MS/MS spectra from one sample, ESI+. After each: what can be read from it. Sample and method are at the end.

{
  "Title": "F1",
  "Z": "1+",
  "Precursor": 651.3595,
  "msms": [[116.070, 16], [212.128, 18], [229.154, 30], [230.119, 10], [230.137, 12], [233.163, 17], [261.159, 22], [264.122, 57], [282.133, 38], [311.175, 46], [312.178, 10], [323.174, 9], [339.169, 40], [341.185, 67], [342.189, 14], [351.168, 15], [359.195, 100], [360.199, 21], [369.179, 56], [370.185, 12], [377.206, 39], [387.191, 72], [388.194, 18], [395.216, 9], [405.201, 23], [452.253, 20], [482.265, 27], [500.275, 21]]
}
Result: Ion C32H51N4O10+, likely [M+H]+ of C32H50N4O10; structure open. Confidence 0.94. Retention time: 4.1 min.
Peak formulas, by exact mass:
  m/z 116.070 C5H10NO2+
  m/z 212.128 C11H18NO3+
  m/z 229.154 C11H21N2O3+
  m/z 230.137 C11H20NO4+
  m/z 233.163 C14H21N2O+
  m/z 261.159 C15H21N2O2+
  m/z 264.122 C14H18NO4+
  m/z 282.133 C14H20NO5+
  m/z 311.175 C19H23N2O2+
  m/z 323.174 C20H23N2O2+
  m/z 339.169 C20H23N2O3+
  m/z 341.185 C20H25N2O3+
  m/z 351.168 C21H23N2O3+
  m/z 359.195 C20H27N2O4+
  m/z 369.179 C21H25N2O4+
  m/z 377.206 C20H29N2O5+
  m/z 387.191 C21H27N2O5+
  m/z 395.216 C20H31N2O6+
  m/z 405.201 C21H29N2O6+
  m/z 452.253 C28H36O5+•
  m/z 482.265 C29H38O6+•
  m/z 500.275 C27H38N3O6+
Ranked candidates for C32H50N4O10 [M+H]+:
  CC(C)CC(NC(=O)C(Cc1ccccc1)NCC(=O)C(O)C(O)C(O)CO)C(=O)NC(CC(C)C)C(=O)N1CCCC1C(=O)O (in silico): 0.18
  something else: 0.82

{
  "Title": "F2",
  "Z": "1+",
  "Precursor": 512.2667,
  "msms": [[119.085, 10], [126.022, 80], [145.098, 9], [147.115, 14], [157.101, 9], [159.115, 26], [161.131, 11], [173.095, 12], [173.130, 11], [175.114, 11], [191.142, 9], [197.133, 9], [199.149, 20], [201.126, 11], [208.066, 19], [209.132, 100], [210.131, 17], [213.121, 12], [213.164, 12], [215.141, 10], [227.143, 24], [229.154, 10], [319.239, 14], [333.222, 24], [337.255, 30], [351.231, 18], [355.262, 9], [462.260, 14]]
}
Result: Composition C26H42NO7S+; not identified further. Confidence 0.99. Retention time: 4.2 min.
Peak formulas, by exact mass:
  m/z 119.085 C9H11+
  m/z 126.022 C2H8NO3S+
  m/z 147.115 C11H15+
  m/z 157.101 C12H13+
  m/z 161.131 C12H17+
  m/z 173.095 C12H13O+
  m/z 175.114 C9H19OS+
  m/z 191.142 C13H19O+
  m/z 201.126 C14H17O+
  m/z 209.132 C16H17+
  m/z 210.131 C12H20NS+
  m/z 215.141 C15H19O+
  m/z 333.222 C21H33OS+
  m/z 337.255 C21H37OS+
  m/z 351.231 C24H31O2+
  m/z 355.262 C24H35O2+

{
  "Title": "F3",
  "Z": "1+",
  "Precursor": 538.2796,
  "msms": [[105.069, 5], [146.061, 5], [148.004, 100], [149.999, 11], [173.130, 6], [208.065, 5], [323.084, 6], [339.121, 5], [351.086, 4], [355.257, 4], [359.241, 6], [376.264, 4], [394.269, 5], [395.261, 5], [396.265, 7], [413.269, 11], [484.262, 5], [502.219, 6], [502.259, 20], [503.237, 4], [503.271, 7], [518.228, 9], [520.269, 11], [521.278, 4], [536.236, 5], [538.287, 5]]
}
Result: Composition C26H45NNaO7S+; not identified further. Confidence 1.00. Retention time: 4.2 min.
Peak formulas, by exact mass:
  m/z 105.069 C8H9+
  m/z 148.004 C2H7NNaO3S+
  m/z 149.999 C5H5NNaOS+
  m/z 339.121 C15H24NaO5S+
  m/z 351.086 C15H20NaO6S+
  m/z 395.261 C23H39O3S+
  m/z 520.269 C26H43NNaO6S+ (H2O lost)

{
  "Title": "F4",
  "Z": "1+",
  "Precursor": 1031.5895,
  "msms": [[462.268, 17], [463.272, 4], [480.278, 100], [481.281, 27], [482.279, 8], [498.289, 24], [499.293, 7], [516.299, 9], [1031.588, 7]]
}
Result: Composition C52H91N2O14S2+; not identified further. Confidence 1.00. Retention time: 4.2 min.
Ranked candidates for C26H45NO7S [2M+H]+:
  taurohyocholic acid, CC(CCC(=O)NCCS(=O)(=O)O)C1CCC2C3C(O)C(O)C4CC(O)CCC4(C)C3CCC12C: 0.30
  something else: 0.70

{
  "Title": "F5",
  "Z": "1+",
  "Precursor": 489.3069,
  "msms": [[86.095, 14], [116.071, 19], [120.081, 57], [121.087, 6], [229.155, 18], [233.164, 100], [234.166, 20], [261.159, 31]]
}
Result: Composition C26H41N4O5+; not identified further. Likely class: Polypeptides. Confidence 1.00. Retention time: 4.2 min.
Peak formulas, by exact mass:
  m/z 86.095 C5H12N+
  m/z 120.081 C8H10N+
  m/z 229.155 C14H19N3+•
  m/z 233.164 C14H21N2O+
  m/z 261.159 C15H21N2O2+

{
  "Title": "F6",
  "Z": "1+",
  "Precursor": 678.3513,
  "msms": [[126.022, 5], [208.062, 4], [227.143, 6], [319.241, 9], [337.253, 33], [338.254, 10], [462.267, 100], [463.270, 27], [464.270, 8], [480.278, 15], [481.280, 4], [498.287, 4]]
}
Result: Ion C32H56NO12S+, likely [M+H]+ of C32H55NO12S; structure open. Confidence 0.95. Retention time: 4.3 min.
Peak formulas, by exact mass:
  m/z 126.022 C2H8NO3S+
  m/z 208.062 C7H14NO4S+
  m/z 227.143 C16H19O+
  m/z 319.241 C24H31+
  m/z 462.267 C22H40NO9+
  m/z 498.287 C26H44NO6S+
Ranked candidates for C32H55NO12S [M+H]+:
  CC(CCC(=O)NCCS(=O)(=O)O)C1CCC2C3C(O)CC4CC(OC5OC(CO)C(O)C(O)C5O)CCC4(C)C3CC(O)C12C: 0.43
  something else: 0.57

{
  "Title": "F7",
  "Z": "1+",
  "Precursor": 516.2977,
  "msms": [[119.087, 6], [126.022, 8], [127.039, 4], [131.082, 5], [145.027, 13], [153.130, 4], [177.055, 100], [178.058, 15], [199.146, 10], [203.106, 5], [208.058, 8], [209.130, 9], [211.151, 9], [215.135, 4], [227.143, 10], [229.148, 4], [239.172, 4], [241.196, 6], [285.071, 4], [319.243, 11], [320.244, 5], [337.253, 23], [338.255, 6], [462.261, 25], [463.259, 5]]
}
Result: Composition C26H46NO7S+; not identified further. Likely class: Steroids and steroid derivatives. Confidence 0.98. Retention time: 4.7 min.
Peak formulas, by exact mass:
  m/z 126.022 C2H8NO3S+
  m/z 127.039 C6H7O3+
  m/z 177.055 C10H9O3+
  m/z 203.106 C13H15O2+
  m/z 211.151 C13H23S+
  m/z 227.143 C16H19O+
  m/z 241.196 C15H29S+
  m/z 319.243 C21H35S+

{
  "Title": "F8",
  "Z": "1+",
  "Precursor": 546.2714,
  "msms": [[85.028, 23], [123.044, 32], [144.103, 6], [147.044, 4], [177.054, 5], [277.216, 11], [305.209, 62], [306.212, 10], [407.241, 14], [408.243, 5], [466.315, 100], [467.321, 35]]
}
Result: Ion C26H44NO9S+, likely [M+H]+ of C26H43NO9S; structure open. Confidence 0.95. Retention time: 5.2 min.
Peak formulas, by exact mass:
  m/z 85.028 C4H5O2+
  m/z 123.044 C7H7O2+
  m/z 147.044 C9H7O2+
  m/z 177.054 C10H9O3+
  m/z 277.216 C18H29O2+
  m/z 305.209 C19H29O3+
  m/z 407.241 C23H35O6+
  m/z 466.315 C26H44NO6+ (SO3 lost)
Ranked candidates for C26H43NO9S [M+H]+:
  C[N+](C)(C)CC(CC(=O)[O-])OC(=O)CCCCCCCCCCCCc1cc(O)cc(OS(=O)(=O)O)c1 (in silico): 0.22
  something else: 0.78

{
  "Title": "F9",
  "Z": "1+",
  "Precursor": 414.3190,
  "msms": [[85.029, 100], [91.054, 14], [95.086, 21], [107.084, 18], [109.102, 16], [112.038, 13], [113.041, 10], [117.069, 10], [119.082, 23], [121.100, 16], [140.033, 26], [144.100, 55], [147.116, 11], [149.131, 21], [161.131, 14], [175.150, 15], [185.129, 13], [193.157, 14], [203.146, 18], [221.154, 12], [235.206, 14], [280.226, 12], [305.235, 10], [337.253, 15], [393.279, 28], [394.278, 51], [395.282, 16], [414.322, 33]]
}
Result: Lipid: CAR 16:1;O (C23H43NO5, [M+H]+). Retention time: 5.5 min.
Peak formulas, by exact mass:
  m/z 85.029 C4H5O2+
  m/z 91.054 C7H7+
  m/z 107.084 C8H11+
  m/z 112.038 C5H6NO2+
  m/z 117.069 C9H9+
  m/z 121.100 C9H13+
  m/z 140.033 C6H6NO3+
  m/z 144.100 C7H14NO2+
  m/z 147.116 C11H15+
  m/z 161.131 C12H17+
  m/z 193.157 C13H21O+
  m/z 221.154 C14H21O2+
  m/z 235.206 C16H27O+
  m/z 280.226 C17H30NO2+
  m/z 414.322 precursor

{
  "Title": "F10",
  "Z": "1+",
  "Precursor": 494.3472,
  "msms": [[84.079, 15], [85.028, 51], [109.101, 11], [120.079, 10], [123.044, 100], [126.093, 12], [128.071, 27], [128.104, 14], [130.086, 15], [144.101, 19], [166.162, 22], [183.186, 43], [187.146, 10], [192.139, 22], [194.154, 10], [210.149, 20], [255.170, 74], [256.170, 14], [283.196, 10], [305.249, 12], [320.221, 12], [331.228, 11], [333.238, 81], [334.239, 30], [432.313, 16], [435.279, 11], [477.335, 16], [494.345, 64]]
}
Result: Fragments are those of a acylcarnitine. Mass fits CAR 21:4;O2, C28H47NO6, as [M+H]+. Retention time: 5.7 min.
Peak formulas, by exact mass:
  m/z 85.028 C4H5O2+
  m/z 109.101 C8H13+
  m/z 123.044 C7H7O2+
  m/z 128.071 C6H10NO2+
  m/z 130.086 C6H12NO2+
  m/z 144.101 C7H14NO2+
  m/z 194.154 C12H20NO+
  m/z 256.170 C17H22NO+
  m/z 320.221 C19H30NO3+
  m/z 494.345 precursor

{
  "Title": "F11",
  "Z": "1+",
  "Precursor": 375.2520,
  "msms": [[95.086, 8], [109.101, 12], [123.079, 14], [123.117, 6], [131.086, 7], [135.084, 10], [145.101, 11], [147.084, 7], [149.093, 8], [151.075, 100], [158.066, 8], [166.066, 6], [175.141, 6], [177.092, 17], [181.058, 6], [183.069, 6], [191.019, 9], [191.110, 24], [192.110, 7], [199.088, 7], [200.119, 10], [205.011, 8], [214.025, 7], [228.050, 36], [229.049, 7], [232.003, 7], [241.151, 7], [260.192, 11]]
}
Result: Composition C23H35O4+; not identified further. Confidence 0.94. Retention time: 5.8 min.
Peak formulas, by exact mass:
  m/z 95.086 C7H11+
  m/z 109.101 C8H13+
  m/z 123.079 C8H11O+
  m/z 145.101 C11H13+
  m/z 151.075 C9H11O2+

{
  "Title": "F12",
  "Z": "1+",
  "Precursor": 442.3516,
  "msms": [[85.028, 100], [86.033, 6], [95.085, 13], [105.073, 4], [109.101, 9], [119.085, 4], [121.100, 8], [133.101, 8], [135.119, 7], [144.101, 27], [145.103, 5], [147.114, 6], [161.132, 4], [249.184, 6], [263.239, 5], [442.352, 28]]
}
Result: Level 3: CAR 18:1;O | C25H47NO5 | [M+H]+. Only the carbons, unsaturation and extra oxygens of the chain are known. Retention time: 6.2 min.
Peak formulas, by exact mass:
  m/z 85.028 C4H5O2+
  m/z 95.085 C7H11+
  m/z 109.101 C8H13+
  m/z 119.085 C9H11+
  m/z 121.100 C9H13+
  m/z 133.101 C10H13+
  m/z 144.101 C7H14NO2+
  m/z 161.132 C12H17+
  m/z 442.352 precursor

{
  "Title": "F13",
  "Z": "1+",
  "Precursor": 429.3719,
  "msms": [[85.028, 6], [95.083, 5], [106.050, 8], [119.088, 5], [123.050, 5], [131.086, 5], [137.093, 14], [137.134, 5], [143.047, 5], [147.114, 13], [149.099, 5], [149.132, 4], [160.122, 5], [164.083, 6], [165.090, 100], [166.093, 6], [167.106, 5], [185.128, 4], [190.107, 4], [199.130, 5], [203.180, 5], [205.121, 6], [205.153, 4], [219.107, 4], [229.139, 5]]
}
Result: Composition C29H49O2+; not identified further. Confidence 0.99. Retention time: 6.2 min.
Peak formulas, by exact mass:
  m/z 85.028 C4H5O2+
  m/z 149.132 C11H17+
  m/z 165.090 C10H13O2+
  m/z 167.106 C10H15O2+
  m/z 205.121 C13H17O2+

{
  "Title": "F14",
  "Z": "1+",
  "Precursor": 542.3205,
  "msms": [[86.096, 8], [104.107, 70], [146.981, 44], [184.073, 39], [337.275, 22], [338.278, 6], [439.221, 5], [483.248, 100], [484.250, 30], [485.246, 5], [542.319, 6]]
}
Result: Composition C26H50NNaO7P+; not identified further. Confidence 0.99. Retention time: 6.5 min.
Peak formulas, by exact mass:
  m/z 86.096 C5H12N+
  m/z 104.107 C5H14NO+
  m/z 146.981 C2H5NaO4P+
  m/z 337.275 C24H35N+•
  m/z 439.221 C21H37NaO6P+
  m/z 483.248 C23H41NaO7P+ (C3H9N lost)
  m/z 542.319 precursor

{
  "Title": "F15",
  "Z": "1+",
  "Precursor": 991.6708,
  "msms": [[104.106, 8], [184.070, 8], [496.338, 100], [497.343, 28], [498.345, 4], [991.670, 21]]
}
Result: Composition C48H101N2O14P2+; not identified further. Confidence 0.98. Retention time: 6.7 min.
Peak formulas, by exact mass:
  m/z 104.106 C5H14NO+
  m/z 991.670 precursor

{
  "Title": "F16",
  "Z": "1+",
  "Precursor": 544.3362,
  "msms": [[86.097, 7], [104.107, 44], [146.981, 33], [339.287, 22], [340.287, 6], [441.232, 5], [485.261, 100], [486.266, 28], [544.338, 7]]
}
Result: Composition C26H52NNaO7P+; not identified further. Confidence 1.00. Retention time: 6.8 min.
Peak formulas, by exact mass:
  m/z 86.097 C5H12N+
  m/z 104.107 C5H14NO+
  m/z 146.981 C2H5NaO4P+
  m/z 485.261 C23H43NaO7P+ (C3H9N lost)
  m/z 544.338 precursor

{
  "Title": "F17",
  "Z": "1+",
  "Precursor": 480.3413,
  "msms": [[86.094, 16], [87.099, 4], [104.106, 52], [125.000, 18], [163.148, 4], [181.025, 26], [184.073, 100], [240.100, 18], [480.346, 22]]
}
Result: Ion C24H51NO6P+, likely [M+H]+ of C24H50NO6P; structure open. Confidence 0.96. Retention time: 6.9 min.
Peak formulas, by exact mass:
  m/z 104.106 C5H14NO+
  m/z 181.025 C5H10O5P+
  m/z 184.073 C5H15NO4P+
  m/z 480.346 precursor

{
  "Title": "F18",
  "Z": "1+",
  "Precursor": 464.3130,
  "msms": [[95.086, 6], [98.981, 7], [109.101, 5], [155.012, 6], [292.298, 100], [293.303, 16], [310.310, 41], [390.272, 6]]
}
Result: Ion C23H47NO6P+, likely [M+H]+ of C23H46NO6P; structure open. Likely class: Glycerophospholipids. Confidence 0.97. Retention time: 6.9 min.
Peak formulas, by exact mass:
  m/z 95.086 C7H11+
  m/z 109.101 C8H13+
  m/z 292.298 C20H38N+
  m/z 310.310 C20H40NO+
Ranked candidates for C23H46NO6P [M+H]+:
  CCCCCC=CCC=CCCCCCCCCNCCOP(=O)(O)OCC(O)CO (in silico): 0.14
  something else: 0.86

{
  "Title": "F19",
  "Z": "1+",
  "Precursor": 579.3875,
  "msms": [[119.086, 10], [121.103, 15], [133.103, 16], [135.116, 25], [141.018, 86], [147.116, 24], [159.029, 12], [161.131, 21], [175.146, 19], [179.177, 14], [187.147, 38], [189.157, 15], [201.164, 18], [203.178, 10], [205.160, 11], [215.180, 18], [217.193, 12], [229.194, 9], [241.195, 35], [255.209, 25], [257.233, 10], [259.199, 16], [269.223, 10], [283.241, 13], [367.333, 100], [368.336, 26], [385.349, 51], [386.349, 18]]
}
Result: Composition C33H55O8+; not identified further. Confidence 0.99. Retention time: 6.9 min.
Peak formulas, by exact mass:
  m/z 135.116 C10H15+
  m/z 141.018 C6H5O4+
  m/z 147.116 C11H15+
  m/z 159.029 C6H7O5+
  m/z 161.131 C12H17+
  m/z 187.147 C14H19+
  m/z 201.164 C15H21+
  m/z 203.178 C15H23+
  m/z 215.180 C16H23+
  m/z 229.194 C17H25+
  m/z 241.195 C18H25+
  m/z 255.209 C19H27+
  m/z 283.241 C21H31+
  m/z 367.333 C27H43+

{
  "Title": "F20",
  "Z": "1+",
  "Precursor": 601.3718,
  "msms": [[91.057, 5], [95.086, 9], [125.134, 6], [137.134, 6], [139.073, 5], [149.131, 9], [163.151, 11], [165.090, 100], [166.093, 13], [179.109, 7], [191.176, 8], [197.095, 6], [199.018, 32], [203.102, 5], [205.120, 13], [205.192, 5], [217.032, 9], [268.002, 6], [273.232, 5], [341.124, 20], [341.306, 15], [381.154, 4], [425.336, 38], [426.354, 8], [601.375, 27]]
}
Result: Composition C33H54NaO8+; not identified further. This ion alone may not settle the call. Confidence 0.95. Retention time: 6.9 min.
Peak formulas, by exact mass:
  m/z 139.073 C6H12NaO2+
  m/z 149.131 C11H17+
  m/z 165.090 C10H13O2+
  m/z 197.095 C14H13O+
  m/z 205.120 C11H18NaO2+
  m/z 217.032 C8H9O7+
  m/z 381.154 C19H25O8+
  m/z 425.336 C27H46NaO2+
  m/z 601.375 precursor

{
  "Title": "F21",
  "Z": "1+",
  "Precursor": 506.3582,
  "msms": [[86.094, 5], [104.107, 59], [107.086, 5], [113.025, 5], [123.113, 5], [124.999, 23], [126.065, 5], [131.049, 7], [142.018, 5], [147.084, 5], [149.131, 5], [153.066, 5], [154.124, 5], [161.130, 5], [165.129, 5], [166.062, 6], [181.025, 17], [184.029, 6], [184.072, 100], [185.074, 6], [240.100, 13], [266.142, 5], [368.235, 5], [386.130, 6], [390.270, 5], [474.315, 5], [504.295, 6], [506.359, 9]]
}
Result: Lipid LPC O-18:2 (C26H52NO6P, [M+H]+); chains and positions are not fixed. Confidence 0.90. Retention time: 7.0 min.
Peak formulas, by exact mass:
  m/z 104.107 C5H14NO+
  m/z 124.999 C2H6O4P+
  m/z 131.049 C9H7O+
  m/z 153.066 C5H14O3P+
  m/z 166.062 C5H13NO3P+
  m/z 181.025 C5H10O5P+
  m/z 184.072 C5H15NO4P+
  m/z 506.359 precursor

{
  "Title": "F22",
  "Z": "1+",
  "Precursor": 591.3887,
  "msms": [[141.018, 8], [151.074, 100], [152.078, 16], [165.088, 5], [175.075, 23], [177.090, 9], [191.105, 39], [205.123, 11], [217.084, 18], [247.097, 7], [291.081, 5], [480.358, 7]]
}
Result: Composition C34H55O8+; not identified further. Confidence 0.95. Retention time: 7.3 min.
Peak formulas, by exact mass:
  m/z 141.018 C6H5O4+
  m/z 151.074 C9H11O2+
  m/z 175.075 C11H11O2+
  m/z 177.090 C11H13O2+
  m/z 191.105 C12H15O2+
  m/z 217.084 C13H13O3+

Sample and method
Sample origin: Mus musculus
Instrument: maXis
Preparation in this study: Fecal extracts analysed by LC-MS/MS on a maXis qTOF instrument; solvent blanks were run between samples.
Sample metadata: material: feces; time: week 2, t=0; method: maXis qTOF, LC-MS/MS; treatment: antibiotics (ampicillin, vancomycin, neomycin, metronidazole) and bile acid gavage
Dataset: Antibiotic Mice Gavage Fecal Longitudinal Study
